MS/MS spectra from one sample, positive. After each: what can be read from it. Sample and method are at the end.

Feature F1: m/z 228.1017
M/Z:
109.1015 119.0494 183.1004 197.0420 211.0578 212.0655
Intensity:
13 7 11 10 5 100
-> Not annotated. Elutes at 650 s.

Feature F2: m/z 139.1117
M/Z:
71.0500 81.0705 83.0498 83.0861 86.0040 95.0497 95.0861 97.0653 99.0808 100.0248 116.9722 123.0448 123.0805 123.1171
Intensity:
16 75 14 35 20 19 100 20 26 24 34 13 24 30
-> The ion is C9H15O+. Elutes at 654 s.
Peak assignments: 71.0500: C4H7O+ (loss of C5H8); 81.0705: C6H9+ (loss of C3H6O); 83.0498: C5H7O+ (loss of C4H8); 83.0861: C6H11+ (loss of C3H4O); 95.0497: C6H7O+ (loss of C3H8); 95.0861: C7H11+ (loss of C2H4O); 97.0653: C6H9O+ (loss of C3H6); 99.0808: C6H11O+ (loss of C3H4); 123.0805: C8H11O+ (loss of CH4)

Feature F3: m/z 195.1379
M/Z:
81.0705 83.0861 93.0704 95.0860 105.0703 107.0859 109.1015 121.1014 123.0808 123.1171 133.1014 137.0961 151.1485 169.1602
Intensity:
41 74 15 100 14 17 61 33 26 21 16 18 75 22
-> The ion is C12H19O2+. Elutes at 637 s.
Peak assignments: 81.0705: C6H9+ (loss of C6H10O2); 83.0861: C6H11+ (loss of C6H8O2); 93.0704: C7H9+ (loss of C5H10O2); 95.0860: C7H11+ (loss of C5H8O2); 105.0703: C8H9+ (loss of C4H10O2); 107.0859: C8H11+ (loss of C4H8O2); 109.1015: C8H13+ (loss of C4H6O2); 121.1014: C9H13+ (loss of C3H6O2); 123.0808: C8H11O+ (loss of C4H8O); 123.1171: C9H15+ (loss of C3H4O2); 133.1014: C10H13+ (loss of C2H6O2); 137.0961: C9H13O+ (loss of C3H6O); 151.1485: C11H19+ (loss of CO2)

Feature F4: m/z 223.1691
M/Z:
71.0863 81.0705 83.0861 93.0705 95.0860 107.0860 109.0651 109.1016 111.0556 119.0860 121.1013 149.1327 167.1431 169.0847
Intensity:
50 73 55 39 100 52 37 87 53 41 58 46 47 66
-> The ion is C14H23O2+. Elutes at 667 s.
Peak assignments: 71.0863: C5H11+ (loss of C9H12O2); 81.0705: C6H9+ (loss of C8H14O2); 83.0861: C6H11+ (loss of C8H12O2); 93.0705: C7H9+ (loss of C7H14O2); 95.0860: C7H11+ (loss of C7H12O2); 107.0860: C8H11+ (loss of C6H12O2); 109.0651: C7H9O+ (loss of C7H14O); 109.1016: C8H13+ (loss of C6H10O2); 119.0860: C9H11+ (loss of C5H12O2); 121.1013: C9H13+ (loss of C5H10O2); 149.1327: C11H17+ (loss of C3H6O2); 167.1431: C11H19O+ (loss of C3H4O)

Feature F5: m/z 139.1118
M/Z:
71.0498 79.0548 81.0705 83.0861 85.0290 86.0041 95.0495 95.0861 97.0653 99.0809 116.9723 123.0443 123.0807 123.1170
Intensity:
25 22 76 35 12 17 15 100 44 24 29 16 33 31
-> The ion is C9H15O+. Elutes at 685 s.
Peak assignments: 71.0498: C4H7O+ (loss of C5H8); 79.0548: C6H7+ (loss of C3H8O); 81.0705: C6H9+ (loss of C3H6O); 83.0861: C6H11+ (loss of C3H4O); 95.0495: C6H7O+ (loss of C3H8); 95.0861: C7H11+ (loss of C2H4O); 97.0653: C6H9O+ (loss of C3H6); 99.0809: C6H11O+ (loss of C3H4); 123.0807: C8H11O+ (loss of CH4)

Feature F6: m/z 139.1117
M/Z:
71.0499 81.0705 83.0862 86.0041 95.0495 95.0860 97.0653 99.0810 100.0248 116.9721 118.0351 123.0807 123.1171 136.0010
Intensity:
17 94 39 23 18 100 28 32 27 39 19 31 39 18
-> The ion is C9H15O+. Elutes at 629 s.
Peak assignments: 71.0499: C4H7O+ (loss of C5H8); 81.0705: C6H9+ (loss of C3H6O); 83.0862: C6H11+ (loss of C3H4O); 95.0495: C6H7O+ (loss of C3H8); 95.0860: C7H11+ (loss of C2H4O); 97.0653: C6H9O+ (loss of C3H6); 99.0810: C6H11O+ (loss of C3H4); 123.0807: C8H11O+ (loss of CH4)

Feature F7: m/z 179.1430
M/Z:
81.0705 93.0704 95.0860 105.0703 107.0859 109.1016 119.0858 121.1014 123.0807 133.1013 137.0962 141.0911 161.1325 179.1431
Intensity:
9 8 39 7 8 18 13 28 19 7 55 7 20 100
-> The ion is C12H19O+. Elutes at 572 s.
Peak assignments: 81.0705: C6H9+ (loss of C6H10O); 93.0704: C7H9+ (loss of C5H10O); 95.0860: C7H11+ (loss of C5H8O); 105.0703: C8H9+ (loss of C4H10O); 107.0859: C8H11+ (loss of C4H8O); 109.1016: C8H13+ (loss of C4H6O); 119.0858: C9H11+ (loss of C3H8O); 121.1014: C9H13+ (loss of C3H6O); 123.0807: C8H11O+ (loss of C4H8); 133.1013: C10H13+ (loss of C2H6O); 137.0962: C9H13O+ (loss of C3H6); 161.1325: C12H17+ (loss of H2O); 179.1431: C12H19O+ (precursor)

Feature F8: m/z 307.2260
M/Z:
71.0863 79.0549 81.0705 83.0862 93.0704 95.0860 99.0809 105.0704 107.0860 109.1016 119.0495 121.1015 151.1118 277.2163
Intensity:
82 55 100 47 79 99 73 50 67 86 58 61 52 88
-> The ion is C19H31O3+. Elutes at 717 s.
Peak assignments: 71.0863: C5H11+; 79.0549: C6H7+; 81.0705: C6H9+; 83.0862: C6H11+; 93.0704: C7H9+; 95.0860: C7H11+; 99.0809: C6H11O+; 105.0704: C8H9+; 107.0860: C8H11+; 109.1016: C8H13+ (loss of C11H18O3); 119.0495: C8H7O+ (loss of C11H24O2); 121.1015: C9H13+ (loss of C10H18O3); 151.1118: C10H15O+ (loss of C9H16O2); 277.2163: C18H29O2+ (loss of CH2O)

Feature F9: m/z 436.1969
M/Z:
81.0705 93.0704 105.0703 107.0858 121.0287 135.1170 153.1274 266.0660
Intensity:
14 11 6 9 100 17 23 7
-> The ion is C22H30NO8+. Likely class: Carboxylic acids and derivatives. Elutes at 623 s.
Peak assignments: 81.0705: C6H9+; 93.0704: C7H9+; 105.0703: C8H9+; 107.0858: C8H11+; 121.0287: C7H5O2+; 135.1170: C10H15+; 153.1274: C10H17O+; 266.0660: C12H12NO6+ (loss of C10H18O2)

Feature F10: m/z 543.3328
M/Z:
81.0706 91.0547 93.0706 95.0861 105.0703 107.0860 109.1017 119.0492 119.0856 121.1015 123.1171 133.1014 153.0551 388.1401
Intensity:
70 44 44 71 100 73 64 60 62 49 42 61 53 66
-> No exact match. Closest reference: Cucurbitacin IIb, CC(C)(O)CCC(=O)C(C)(O)C1C(O)CC2(C)C3CC=C4C(CC(O)C(O)C4(C)C)C3(C)C(=O)CC12C ([M+H-2H2O]+ 485.3262), shifted by +58.0055 (+C2H2O2). That gives C32H47O7+. The scaffold is a hypothesis. Elutes at 727 s.
Peak assignments: 81.0706: C6H9+; 91.0547: C7H7+; 93.0706: C7H9+; 95.0861: C7H11+; 105.0703: C8H9+; 107.0860: C8H11+; 109.1017: C8H13+; 119.0856: C9H11+; 121.1015: C9H13+; 133.1014: C10H13+; 153.0551: C8H9O3+

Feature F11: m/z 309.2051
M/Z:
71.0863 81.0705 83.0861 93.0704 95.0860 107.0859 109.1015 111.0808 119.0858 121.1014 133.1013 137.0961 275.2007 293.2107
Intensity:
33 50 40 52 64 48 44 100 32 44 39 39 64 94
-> The ion is C18H29O4+. Elutes at 622 s.
Peak assignments: 71.0863: C5H11+; 81.0705: C6H9+; 83.0861: C6H11+; 93.0704: C7H9+; 95.0860: C7H11+; 107.0859: C8H11+; 109.1015: C8H13+; 111.0808: C7H11O+ (loss of C11H18O3); 119.0858: C9H11+ (loss of C9H18O4); 121.1014: C9H13+ (loss of C9H16O4); 133.1013: C10H13+ (loss of C8H16O4); 137.0961: C9H13O+ (loss of C9H16O3)

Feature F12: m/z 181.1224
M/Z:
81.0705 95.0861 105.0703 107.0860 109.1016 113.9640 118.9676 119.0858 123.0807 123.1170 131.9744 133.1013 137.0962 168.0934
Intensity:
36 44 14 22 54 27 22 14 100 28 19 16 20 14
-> The ion is C11H17O2+. Elutes at 588 s.
Peak assignments: 81.0705: C6H9+ (loss of C5H8O2); 95.0861: C7H11+ (loss of C4H6O2); 105.0703: C8H9+ (loss of C3H8O2); 107.0860: C8H11+ (loss of C3H6O2); 109.1016: C8H13+ (loss of C3H4O2); 119.0858: C9H11+ (loss of C2H6O2); 123.0807: C8H11O+ (loss of C3H6O); 123.1170: C9H15+ (loss of C2H2O2); 133.1013: C10H13+ (loss of CH4O2); 137.0962: C9H13O+ (loss of C2H4O)

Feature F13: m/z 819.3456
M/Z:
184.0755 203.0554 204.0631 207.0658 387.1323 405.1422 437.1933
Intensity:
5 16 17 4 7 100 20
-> No confident match or formula. Elutes at 681 s.

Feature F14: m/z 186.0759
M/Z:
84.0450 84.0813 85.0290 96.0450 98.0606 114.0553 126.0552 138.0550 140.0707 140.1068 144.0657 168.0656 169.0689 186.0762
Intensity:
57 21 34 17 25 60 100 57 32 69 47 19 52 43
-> The ion is C8H12NO4+. Elutes at 558 s.
Peak assignments: 84.0450: C4H6NO+ (loss of C4H6O3); 84.0813: C5H10N+ (loss of C3H2O4); 85.0290: C4H5O2+ (loss of C4H7NO2); 96.0450: C5H6NO+ (loss of C3H6O3); 98.0606: C5H8NO+ (loss of C3H4O3); 114.0553: C5H8NO2+ (loss of C3H4O2); 126.0552: C6H8NO2+ (loss of C2H4O2); 138.0550: C7H8NO2+ (loss of CH4O2); 140.0707: C7H10NO2+ (loss of CH2O2); 144.0657: C6H10NO3+ (loss of C2H2O); 168.0656: C8H10NO3+ (loss of H2O); 186.0762: C8H12NO4+ (precursor)

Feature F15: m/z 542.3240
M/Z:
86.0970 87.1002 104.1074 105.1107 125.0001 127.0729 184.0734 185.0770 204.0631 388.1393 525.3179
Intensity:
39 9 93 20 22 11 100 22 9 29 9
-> Level 3: LPC 20:5 | C28H48NO7P | [M+H]+. The chain is known only by its carbons and double bonds. Elutes at 693 s.
Peak assignments: 86.0970: C5H12N+; 104.1074: C5H14NO+; 125.0001: C2H6O4P+; 184.0734: C5H15NO4P+; 204.0631: C4H15NO6P+

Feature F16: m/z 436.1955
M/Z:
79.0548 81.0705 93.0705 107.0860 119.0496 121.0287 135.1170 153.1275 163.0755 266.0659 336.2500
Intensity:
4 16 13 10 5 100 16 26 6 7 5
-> The ion is C22H30NO8+. Likely class: Carboxylic acids and derivatives. Elutes at 619 s.
Peak assignments: 79.0548: C6H7+; 81.0705: C6H9+; 93.0705: C7H9+; 107.0860: C8H11+; 119.0496: C8H7O+; 121.0287: C7H5O2+; 135.1170: C10H15+; 153.1275: C10H17O+; 163.0755: C10H11O2+; 266.0659: C12H12NO6+ (loss of C10H18O2)

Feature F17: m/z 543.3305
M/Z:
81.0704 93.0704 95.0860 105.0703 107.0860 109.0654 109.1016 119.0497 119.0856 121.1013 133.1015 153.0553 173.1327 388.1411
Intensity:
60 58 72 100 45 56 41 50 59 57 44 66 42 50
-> Ion C32H47O7+, likely [M+H]+ of C32H46O7; structure open. Elutes at 728 s.
Peak assignments: 81.0704: C6H9+; 93.0704: C7H9+; 95.0860: C7H11+; 105.0703: C8H9+; 107.0860: C8H11+; 109.0654: C7H9O+; 109.1016: C8H13+; 119.0497: C8H7O+; 119.0856: C9H11+; 121.1013: C9H13+; 133.1015: C10H13+; 153.0553: C8H9O3+; 173.1327: C13H17+

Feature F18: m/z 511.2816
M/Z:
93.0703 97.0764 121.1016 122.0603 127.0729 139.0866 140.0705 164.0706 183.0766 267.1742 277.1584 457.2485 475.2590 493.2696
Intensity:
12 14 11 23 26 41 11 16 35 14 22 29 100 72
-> Ion C29H39N2O6+, likely [M+H]+ of C29H38N2O6; structure open. Elutes at 698 s.
Peak assignments: 93.0703: C7H9+; 97.0764: C5H9N2+; 121.1016: C9H13+; 122.0603: C7H8NO+; 139.0866: C7H11N2O+; 140.0705: C7H10NO2+; 164.0706: C9H10NO2+; 183.0766: C8H11N2O3+; 267.1742: C19H23O+; 277.1584: C20H21O+; 457.2485: C29H33N2O3+ (loss of 3 H2O); 475.2590: C29H35N2O4+ (loss of 2 H2O); 493.2696: C29H37N2O5+ (loss of H2O)

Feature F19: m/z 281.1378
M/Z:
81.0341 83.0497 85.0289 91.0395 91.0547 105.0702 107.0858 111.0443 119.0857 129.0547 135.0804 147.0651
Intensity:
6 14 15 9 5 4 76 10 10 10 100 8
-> The ion is C15H21O5+. Elutes at 671 s.
Chance of each structure for C15H22O6 [M+H-H2O]+: 9% Cc1ccc(C2OC(CO)C(O)C(C(O)CO)O2)cc1C; 5% Cc1ccc(C2OCC(O)C(C(O)C(O)CO)O2)c(C)c1; 86% something else
Peak assignments: 81.0341: C5H5O+; 83.0497: C5H7O+ (loss of C10H14O4); 85.0289: C4H5O2+ (loss of C11H16O3); 91.0395: C3H7O3+ (loss of C12H14O2); 91.0547: C7H7+ (loss of C8H14O5); 105.0702: C8H9+ (loss of C7H12O5); 107.0858: C8H11+ (loss of C7H10O5); 111.0443: C6H7O2+ (loss of C9H14O3); 119.0857: C9H11+ (loss of C6H10O5); 129.0547: C6H9O3+ (loss of C9H12O2); 135.0804: C9H11O+ (loss of C6H10O4); 147.0651: C6H11O4+ (loss of C9H10O)

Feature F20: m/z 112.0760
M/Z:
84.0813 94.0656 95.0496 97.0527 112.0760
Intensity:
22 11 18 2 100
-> Ion C6H10NO+, likely [M+H]+ of C6H9NO; structure open. Elutes at 571 s.
Chance of each structure for C6H9NO [M+H]+: 7% 5-Imino-2-methyl-1-cyclopenten-1-ol, CC1=C(O)C(=N)CC1; 4% 3-methyl-3,4-dihydro-1H-pyridin-2-one, CC1CC=CNC1=O; 3% 3-amino-2-methylcyclopent-2-en-1-one, CC1=C(N)CCC1=O; 86% something else
Peak assignments: 84.0813: C5H10N+ (loss of CO); 94.0656: C6H8N+ (loss of H2O); 95.0496: C6H7O+ (loss of NH3); 112.0760: C6H10NO+ (precursor)

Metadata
Organisms in the study include: Fungi, Bacteria, Eukaryota
Study design: Ocean sediments from the Arctic and the Gulf of Maine were profiled by untargeted metabolomics. The runs are single environmental samples with no treatment groups.
Preparation in this study: Sediment extracts analysed by UHPLC coupled to Q Exactive Orbitrap mass spectrometer.
Method: UHPLC Q Exactive Orbitrap
Material: ocean sediment
Project: Ocean Sediments
